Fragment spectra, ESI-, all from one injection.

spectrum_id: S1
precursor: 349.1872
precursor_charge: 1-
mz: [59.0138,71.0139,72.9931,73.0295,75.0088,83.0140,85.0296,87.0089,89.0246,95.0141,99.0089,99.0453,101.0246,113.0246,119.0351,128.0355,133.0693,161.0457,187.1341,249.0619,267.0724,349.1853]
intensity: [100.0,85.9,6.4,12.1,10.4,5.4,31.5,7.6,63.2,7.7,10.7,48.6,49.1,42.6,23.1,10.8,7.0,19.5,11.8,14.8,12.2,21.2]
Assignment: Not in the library, but it fragments like 2-(6-hydroxy-2,6-dimethylocta-2,7-dienoxy)-6-(hydroxymethyl)oxane-3,4,5-triol (C=CC(C)(O)CCC=C(C)COC1OC(CO)C(O)C(O)C1O) offset by +18.0106 = +H2O. That gives C16H29O8-. Suggests water added: a hydrated form, or a less dehydrated ion of the same compound. The scaffold is a hypothesis. CE 27.5.
Peak formulas, by exact mass: 59.0138 C2H3O2- | 71.0139 C3H3O2- | 72.9931 C2HO3- | 73.0295 C3H5O2- | 75.0088 C2H3O3- | 83.0140 C4H3O2- | 85.0296 C4H5O2- | 87.0089 C3H3O3- | 89.0246 C3H5O3- | 95.0141 C5H3O2- | 99.0089 C4H3O3- | 101.0246 C4H5O3- | 113.0246 C5H5O3- | 119.0351 C4H7O4- | 161.0457 C6H9O5- | 187.1341 C10H19O3- | 349.1853 C16H29O8- (precursor)

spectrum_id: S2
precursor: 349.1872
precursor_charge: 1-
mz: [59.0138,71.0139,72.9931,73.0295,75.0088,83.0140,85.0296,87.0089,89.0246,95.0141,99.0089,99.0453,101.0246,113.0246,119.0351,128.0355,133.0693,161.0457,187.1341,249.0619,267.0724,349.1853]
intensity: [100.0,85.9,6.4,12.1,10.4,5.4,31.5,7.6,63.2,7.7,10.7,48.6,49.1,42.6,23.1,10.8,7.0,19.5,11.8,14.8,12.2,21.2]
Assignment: Level 3: related to the [M-H]- ion of 2-(6-hydroxy-2,6-dimethylocta-2,7-dienoxy)-6-(hydroxymethyl)oxane-3,4,5-triol, C=CC(C)(O)CCC=C(C)COC1OC(CO)C(O)C(O)C1O, with +H2O (+18.0106 Da). Ion formula C16H29O8-. Suggests water added: a hydrated form, or a less dehydrated ion of the same compound. The scaffold is a hypothesis. CE 27.5.
Peak formulas, by exact mass: 59.0138 C2H3O2- | 71.0139 C3H3O2- | 72.9931 C2HO3- | 73.0295 C3H5O2- | 75.0088 C2H3O3- | 83.0140 C4H3O2- | 85.0296 C4H5O2- | 87.0089 C3H3O3- | 89.0246 C3H5O3- | 95.0141 C5H3O2- | 99.0089 C4H3O3- | 101.0246 C4H5O3- | 113.0246 C5H5O3- | 119.0351 C4H7O4- | 161.0457 C6H9O5- | 187.1341 C10H19O3- | 349.1853 C16H29O8- (precursor)

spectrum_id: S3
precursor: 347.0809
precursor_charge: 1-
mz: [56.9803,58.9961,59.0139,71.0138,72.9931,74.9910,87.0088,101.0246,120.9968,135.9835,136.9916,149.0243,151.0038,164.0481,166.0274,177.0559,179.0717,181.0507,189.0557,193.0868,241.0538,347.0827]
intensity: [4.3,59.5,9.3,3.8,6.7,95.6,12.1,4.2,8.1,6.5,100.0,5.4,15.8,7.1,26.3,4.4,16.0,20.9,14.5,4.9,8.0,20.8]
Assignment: Best ion formula, uncertain: C14H19O8S-. Estimated probability 0.54. CE 27.5.
Peak formulas, by exact mass: 56.9803 C2HS- | 58.9961 C2H3S- | 59.0139 C2H3O2- | 72.9931 C2HO3- | 74.9910 C2H3OS- | 87.0088 C3H3O3- | 101.0246 C4H5O3- | 120.9968 C3H5O3S- | 136.9916 C3H5O4S- | 149.0243 C8H5O3- | 166.0274 C8H6O4-• | 177.0559 C10H9O3- | 179.0717 C10H11O3- | 181.0507 C9H9O4- | 189.0557 C11H9O3- | 193.0868 C11H13O3- | 241.0538 C11H13O4S- | 347.0827 C14H19O8S- (precursor)

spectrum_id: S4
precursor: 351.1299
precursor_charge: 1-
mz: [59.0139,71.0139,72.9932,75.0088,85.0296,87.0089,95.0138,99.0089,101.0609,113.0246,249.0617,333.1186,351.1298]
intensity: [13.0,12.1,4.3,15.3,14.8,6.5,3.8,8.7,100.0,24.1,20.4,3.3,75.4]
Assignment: Ion formula C14H23O10-; adduct and structure open. Estimated probability 1.00. CE 27.5.
Peak formulas, by exact mass: 59.0139 C2H3O2- | 71.0139 C3H3O2- | 72.9932 C2HO3- | 75.0088 C2H3O3- | 85.0296 C4H5O2- | 87.0089 C3H3O3- | 99.0089 C4H3O3- | 101.0609 C5H9O2- | 113.0246 C5H5O3- | 249.0617 C9H13O8- | 351.1298 C14H23O10- (precursor)

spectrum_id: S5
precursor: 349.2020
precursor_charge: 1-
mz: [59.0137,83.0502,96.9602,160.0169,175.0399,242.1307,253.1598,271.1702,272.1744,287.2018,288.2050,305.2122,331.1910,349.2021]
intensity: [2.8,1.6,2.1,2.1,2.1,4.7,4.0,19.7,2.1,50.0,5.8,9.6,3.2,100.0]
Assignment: Likely formula C20H30O5 ([M-H]-, ion C20H29O5-). Estimated probability 0.99. CE 27.5.
Peak formulas, by exact mass: 59.0137 C2H3O2- | 175.0399 C10H7O3- | 253.1598 C18H21O- (loss of C2H8O4) | 271.1702 C18H23O2- (loss of C2H6O3) | 287.2018 C19H27O2- (loss of CH2O3) | 305.2122 C19H29O3- (loss of CO2) | 349.2021 C20H29O5- (precursor)

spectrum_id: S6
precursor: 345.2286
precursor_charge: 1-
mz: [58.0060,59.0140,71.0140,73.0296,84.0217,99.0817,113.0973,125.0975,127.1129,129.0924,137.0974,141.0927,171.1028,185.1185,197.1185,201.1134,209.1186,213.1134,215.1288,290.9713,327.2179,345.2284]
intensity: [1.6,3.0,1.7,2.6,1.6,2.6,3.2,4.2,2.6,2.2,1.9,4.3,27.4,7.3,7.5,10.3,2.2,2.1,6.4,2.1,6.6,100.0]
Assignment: Likely formula C18H34O6 ([M-H]-, ion C18H33O6-). Estimated probability 0.99. CE 27.5.
Peak formulas, by exact mass: 59.0140 C2H3O2- | 71.0140 C3H3O2- | 73.0296 C3H5O2- | 99.0817 C6H11O- | 113.0973 C7H13O- | 125.0975 C8H13O- | 127.1129 C8H15O- | 129.0924 C7H13O2- | 137.0974 C9H13O- | 141.0927 C8H13O2- | 171.1028 C9H15O3- | 185.1185 C10H17O3- | 197.1185 C11H17O3- | 201.1134 C10H17O4- | 213.1134 C11H17O4- | 215.1288 C11H19O4- | 327.2179 C18H31O5- (loss of H2O) | 345.2284 C18H33O6- (precursor)
Candidates for C18H34O6 [M-H]-, with the chance of each: CCCCCC(O)C(O)C1OC1C(O)CCCCCCCC(=O)O, p=20% | not listed, p=80%

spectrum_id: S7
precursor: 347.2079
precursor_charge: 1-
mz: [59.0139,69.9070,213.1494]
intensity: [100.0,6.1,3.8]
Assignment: Best ion formula, uncertain: C17H31O7-. Estimated probability 0.74. CE 27.5.
Peak formulas, by exact mass: 59.0139 C2H3O2-

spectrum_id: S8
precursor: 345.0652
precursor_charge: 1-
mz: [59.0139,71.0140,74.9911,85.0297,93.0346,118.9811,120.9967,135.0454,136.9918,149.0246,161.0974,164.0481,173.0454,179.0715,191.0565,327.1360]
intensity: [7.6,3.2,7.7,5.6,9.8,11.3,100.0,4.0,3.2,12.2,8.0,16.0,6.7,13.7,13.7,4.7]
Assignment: Best ion formula, uncertain: C14H17O8S-. Estimated probability 0.68. CE 27.5.
Peak formulas, by exact mass: 59.0139 C2H3O2- | 74.9911 C2H3OS- | 85.0297 C4H5O2- | 93.0346 C6H5O- | 118.9811 C3H3O3S- | 120.9967 C3H5O3S- | 135.0454 C8H7O2- | 149.0246 C8H5O3- | 161.0974 C11H13O- | 164.0481 C9H8O3-• | 173.0454 C7H9O5- | 179.0715 C10H11O3- | 191.0565 C7H11O6-

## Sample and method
Organism listed for the study: Phyllostachys edulis
MS platform: Q Exactive
Project: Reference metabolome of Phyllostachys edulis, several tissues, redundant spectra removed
